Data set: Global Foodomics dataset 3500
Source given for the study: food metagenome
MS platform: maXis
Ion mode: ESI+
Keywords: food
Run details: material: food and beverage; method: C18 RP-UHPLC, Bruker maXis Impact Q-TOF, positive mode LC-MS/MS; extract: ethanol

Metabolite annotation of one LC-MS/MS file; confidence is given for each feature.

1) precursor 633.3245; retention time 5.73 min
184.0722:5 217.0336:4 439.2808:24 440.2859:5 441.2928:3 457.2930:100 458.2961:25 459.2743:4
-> C32H50NaO11+; most likely C32H50O11 as [M+Na]+. No structure assigned. Likely class: Steroids and steroid derivatives. (p = 0.94)

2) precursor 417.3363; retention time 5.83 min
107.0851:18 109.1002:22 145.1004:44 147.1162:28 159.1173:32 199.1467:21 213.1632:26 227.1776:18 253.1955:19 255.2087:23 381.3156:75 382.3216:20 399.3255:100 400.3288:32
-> Fragments: 399.3255 C27H43O2+, 213.1632 C16H21+, 147.1162 C11H15+, 145.1004 C11H13+. Ion formula C27H45O3+; adduct and structure open. Likely class: Steroids and steroid derivatives. May be an in-source fragment. (p = 1.00)

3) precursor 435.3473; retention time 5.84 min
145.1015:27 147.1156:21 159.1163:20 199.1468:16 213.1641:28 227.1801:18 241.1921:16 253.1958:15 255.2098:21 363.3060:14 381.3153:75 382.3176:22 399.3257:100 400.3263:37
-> Ion formula C27H47O4+; adduct and structure open. Another ion of the same compound would help confirm this. (p = 0.93)

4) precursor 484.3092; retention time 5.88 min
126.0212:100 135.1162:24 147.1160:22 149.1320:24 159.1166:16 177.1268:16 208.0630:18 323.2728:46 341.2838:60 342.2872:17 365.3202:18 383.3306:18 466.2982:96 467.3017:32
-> [M+H]+ of Taurolithocholic acid (C26H45NO5S); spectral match. CC(CCC(=O)NCCS(=O)(=O)O)C1CCC2C3CCC4CC(O)CCC4(C)C3CCC12C The isomer CC(CCC(=O)NCCS(=O)(=O)O)C1CCC2C3CCC4CCCCC4(C)C3CC(O)C12C fits about as well. Class: Steroids and steroid derivatives.

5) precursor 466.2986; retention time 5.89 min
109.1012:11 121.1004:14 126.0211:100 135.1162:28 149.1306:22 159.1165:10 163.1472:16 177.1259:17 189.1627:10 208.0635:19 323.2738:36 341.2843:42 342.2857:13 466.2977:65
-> Ion formula C26H44NO4S+; adduct and structure open. Likely class: Steroids and steroid derivatives. (p = 1.00) May be an in-source fragment of 4.

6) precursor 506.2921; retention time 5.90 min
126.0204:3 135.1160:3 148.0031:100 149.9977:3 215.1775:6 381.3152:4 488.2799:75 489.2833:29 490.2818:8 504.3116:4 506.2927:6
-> Fragments: 488.2799 C26H43NNaO4S+, 215.1775 C16H23+. C26H45NNaO5S+; most likely C26H45NO5S as [M+Na]+. No structure assigned. Likely class: Steroids and steroid derivatives. (p = 0.97).
Chance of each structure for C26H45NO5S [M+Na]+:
CC(CCC(=O)NCCS(=O)(=O)O)C1CCC2C3C(O)CC4CCCCC4(C)C3CCC12C 0.08
CC(CCC(=O)NCCS(=O)(=O)O)C1CCC2C3CCC4CC(O)CCC4(C)C3CC(C)C12 0.04
other 0.88

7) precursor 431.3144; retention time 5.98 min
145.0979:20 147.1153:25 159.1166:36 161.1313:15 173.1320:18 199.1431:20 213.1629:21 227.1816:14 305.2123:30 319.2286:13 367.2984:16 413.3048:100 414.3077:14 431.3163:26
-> C27H46O6, [M+H-2H2O]+, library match (level 2). SMILES CC(CCCC(CO)C(=O)O)C1CCC2C3C(O)CC4CC(O)CCC4(C)C3CC(O)C12C

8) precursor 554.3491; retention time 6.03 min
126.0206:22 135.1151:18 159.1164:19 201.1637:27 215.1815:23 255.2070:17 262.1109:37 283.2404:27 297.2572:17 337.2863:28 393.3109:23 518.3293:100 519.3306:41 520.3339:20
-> Ion formula C30H52NO6S+; adduct and structure open. Likely class: Steroids and steroid derivatives. (p = 0.96)

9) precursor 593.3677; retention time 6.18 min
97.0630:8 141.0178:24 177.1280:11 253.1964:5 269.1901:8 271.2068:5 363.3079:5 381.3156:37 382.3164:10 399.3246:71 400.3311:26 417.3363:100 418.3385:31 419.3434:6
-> C33H53O9+; most likely C33H52O9 as [M+H]+. No structure assigned. Likely class: Steroids and steroid derivatives. (p = 0.97)

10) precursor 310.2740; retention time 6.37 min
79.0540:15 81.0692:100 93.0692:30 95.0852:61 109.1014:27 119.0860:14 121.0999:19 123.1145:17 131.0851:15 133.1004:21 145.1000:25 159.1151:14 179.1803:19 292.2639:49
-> Peaks explained: 145.1000 C11H13+, 133.1004 C10H13+, 109.1014 C8H13+, 95.0852 C7H11+, 93.0692 C7H9+, 81.0692 C6H9+. Ion formula C19H36NO2+; adduct and structure open. (p = 1.00)

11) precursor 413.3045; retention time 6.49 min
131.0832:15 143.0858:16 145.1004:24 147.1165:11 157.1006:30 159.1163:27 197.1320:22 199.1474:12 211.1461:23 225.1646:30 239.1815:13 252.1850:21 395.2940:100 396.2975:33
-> Ion formula C27H41O3+; adduct and structure open. Likely class: Steroids and steroid derivatives. (p = 1.00).
Chance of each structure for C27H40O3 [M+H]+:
Calcipotriol, C=C1C(=CC=C2CCCC3(C)C2CCC3C(C)C=CC(O)C2CC2)CC(O)CC1O 0.22
C=C1C(=CC=C2CCCC3(C)C2CCC3C(C)C=C=CC(C)(C)O)CC(O)CC1O 0.05
other 0.73

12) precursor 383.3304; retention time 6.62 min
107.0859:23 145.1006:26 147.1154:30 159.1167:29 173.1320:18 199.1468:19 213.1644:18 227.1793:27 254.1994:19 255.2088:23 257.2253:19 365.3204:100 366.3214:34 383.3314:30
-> C27H43O+; most likely C27H46O3 as [M+H-2H2O]+. No structure assigned. Likely class: Steroids and steroid derivatives. (p = 0.90)

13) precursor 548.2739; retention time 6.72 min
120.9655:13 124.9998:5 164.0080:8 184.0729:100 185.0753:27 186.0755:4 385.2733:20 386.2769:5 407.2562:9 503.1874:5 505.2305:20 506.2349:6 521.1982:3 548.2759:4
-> Ion formula C27H44NNaO7P+; adduct and structure open. Likely class: Glycerophospholipids. (p = 0.97)

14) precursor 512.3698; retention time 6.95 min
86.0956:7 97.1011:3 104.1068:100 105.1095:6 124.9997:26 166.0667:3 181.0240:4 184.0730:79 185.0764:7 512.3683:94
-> Ion formula C25H55NO7P+; adduct and structure open. Likely class: Glycerophospholipids. (p = 0.99)

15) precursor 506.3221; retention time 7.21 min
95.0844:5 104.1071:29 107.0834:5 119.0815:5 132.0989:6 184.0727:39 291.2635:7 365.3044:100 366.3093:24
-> Main product ions: 365.3044 C23H41O3+, 104.1071 C5H14NO+, 95.0844 C7H11+. Ion formula C25H49NO7P+; adduct and structure open. Likely class: Glycerophospholipids. (p = 0.99)

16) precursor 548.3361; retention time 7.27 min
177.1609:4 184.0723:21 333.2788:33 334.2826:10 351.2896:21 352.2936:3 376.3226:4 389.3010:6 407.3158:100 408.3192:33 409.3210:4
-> Ion formula C27H51NO8P+; adduct and structure open. Likely class: Glycerophospholipids. (p = 0.99)

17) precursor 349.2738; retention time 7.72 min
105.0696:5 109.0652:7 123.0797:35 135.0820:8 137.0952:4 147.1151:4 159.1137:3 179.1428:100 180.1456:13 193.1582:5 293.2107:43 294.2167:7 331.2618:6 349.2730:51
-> Ion formula C22H37O3+; adduct and structure open. (p = 0.99)

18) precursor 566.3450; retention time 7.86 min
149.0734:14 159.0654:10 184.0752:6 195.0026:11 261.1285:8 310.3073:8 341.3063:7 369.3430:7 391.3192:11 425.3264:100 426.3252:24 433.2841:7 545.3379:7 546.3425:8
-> Ion formula C27H53NO9P+; adduct and structure open. Likely class: Glycerophospholipids. (p = 0.98)

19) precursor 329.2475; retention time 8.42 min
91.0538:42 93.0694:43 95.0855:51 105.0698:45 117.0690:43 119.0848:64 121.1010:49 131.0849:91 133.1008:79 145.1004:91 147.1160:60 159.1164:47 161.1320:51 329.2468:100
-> Ion formula C22H33O2+; adduct and structure open. Likely class: Fatty Acyls. (p = 1.00)

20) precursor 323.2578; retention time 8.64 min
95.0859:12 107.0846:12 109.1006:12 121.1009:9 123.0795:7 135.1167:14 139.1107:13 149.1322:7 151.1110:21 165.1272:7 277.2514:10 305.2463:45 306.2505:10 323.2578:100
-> Assigned ions: 305.2463 C20H33O2+, 151.1110 C10H15O+, 139.1107 C9H15O+, 135.1167 C10H15+. C20H35O3+; most likely C20H34O3 as [M+H]+. No structure assigned. (p = 0.96).
Chance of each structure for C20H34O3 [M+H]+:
CCCc1oc(CCCCCCCCCCC(=O)O)c(C)c1C 0.47
CC1=C(CCC(C)CCCC(C)CC(=O)O)C(C)(C)CCC1=O 0.04
other 0.49

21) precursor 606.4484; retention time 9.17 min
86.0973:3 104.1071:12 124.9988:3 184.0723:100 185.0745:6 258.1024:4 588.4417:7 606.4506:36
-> Fragments are those of a lysophosphatidylcholine. Mass fits LPC 24:1, C32H64NO7P, as [M+H]+.

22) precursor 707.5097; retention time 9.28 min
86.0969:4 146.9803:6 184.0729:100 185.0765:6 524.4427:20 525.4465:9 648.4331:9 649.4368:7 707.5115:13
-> Ion formula C38H73N2NaO6P+; adduct and structure open. (p = 0.98)

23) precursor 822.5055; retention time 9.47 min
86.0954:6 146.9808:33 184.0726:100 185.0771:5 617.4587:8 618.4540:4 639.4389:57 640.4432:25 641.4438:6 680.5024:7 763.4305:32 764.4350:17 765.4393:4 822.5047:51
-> Ion formula C46H74NNaO8P+; adduct and structure open. Likely class: Glycerophospholipids. (p = 0.98)

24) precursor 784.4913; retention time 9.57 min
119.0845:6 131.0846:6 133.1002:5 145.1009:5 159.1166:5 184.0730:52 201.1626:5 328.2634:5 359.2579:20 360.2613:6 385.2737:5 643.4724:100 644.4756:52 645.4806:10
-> Ion formula C45H71NO8P+; adduct and structure open. Likely class: Glycerophospholipids. (p = 0.95)

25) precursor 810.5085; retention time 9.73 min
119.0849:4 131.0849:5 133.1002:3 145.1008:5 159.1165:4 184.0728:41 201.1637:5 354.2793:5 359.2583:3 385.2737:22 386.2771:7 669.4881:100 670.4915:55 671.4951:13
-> Ion formula C47H73NO8P+; adduct and structure open. Likely class: Glycerophospholipids. (p = 0.97)

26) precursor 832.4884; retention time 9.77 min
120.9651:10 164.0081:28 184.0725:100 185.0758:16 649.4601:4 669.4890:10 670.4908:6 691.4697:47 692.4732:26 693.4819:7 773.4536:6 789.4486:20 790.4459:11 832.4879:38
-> Peaks explained: 692.4732 C41H68NNaO4P+, 164.0081 C2H8NNaO4P+. Ion formula C47H72NNaO8P+; adduct and structure open. Likely class: Glycerophospholipids. (p = 0.94)

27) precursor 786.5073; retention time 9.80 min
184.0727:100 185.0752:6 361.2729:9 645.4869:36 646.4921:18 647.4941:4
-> Ion formula C45H73NO8P+; adduct and structure open. Likely class: Glycerophospholipids. (p = 0.97)

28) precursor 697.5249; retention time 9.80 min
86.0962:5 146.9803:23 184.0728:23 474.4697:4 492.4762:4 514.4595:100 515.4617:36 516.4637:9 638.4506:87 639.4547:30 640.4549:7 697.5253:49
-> Fragments: 638.4506 C34H66NNaO6P+, 492.4762 C32H62NO2+, 86.0962 C5H12N+. [M+Na]+ of SM 32:1;O2, C37H75N2O6P. (p = 0.95)

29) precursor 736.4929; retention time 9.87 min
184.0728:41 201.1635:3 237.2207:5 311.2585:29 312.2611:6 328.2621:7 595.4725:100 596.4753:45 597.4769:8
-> Ion formula C41H71NO8P+; adduct and structure open. Likely class: Glycerophospholipids. (p = 1.00)

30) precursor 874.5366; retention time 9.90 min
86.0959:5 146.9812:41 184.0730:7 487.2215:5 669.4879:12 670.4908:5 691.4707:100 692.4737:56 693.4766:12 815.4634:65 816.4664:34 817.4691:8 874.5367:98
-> [M+Na]+ of PC 42:11, C50H78NO8P. (p = 0.97)

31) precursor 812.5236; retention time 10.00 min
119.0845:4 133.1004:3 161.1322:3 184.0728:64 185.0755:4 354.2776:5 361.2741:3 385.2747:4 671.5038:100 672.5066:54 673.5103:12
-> Ion formula C47H75NO8P+; adduct and structure open. Likely class: Glycerophospholipids. (p = 0.99)

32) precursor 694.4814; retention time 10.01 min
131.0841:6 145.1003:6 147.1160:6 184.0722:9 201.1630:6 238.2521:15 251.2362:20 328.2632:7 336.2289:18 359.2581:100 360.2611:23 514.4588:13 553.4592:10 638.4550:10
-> Ion formula C39H69NO7P+; adduct and structure open. Likely class: Glycerophospholipids. (p = 0.99)

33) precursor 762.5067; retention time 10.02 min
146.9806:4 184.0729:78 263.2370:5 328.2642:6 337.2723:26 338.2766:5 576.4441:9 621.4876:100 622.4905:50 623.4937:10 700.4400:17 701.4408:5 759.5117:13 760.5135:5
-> Ion formula C43H73NO8P+; adduct and structure open. Likely class: Glycerophospholipids. (p = 0.98)
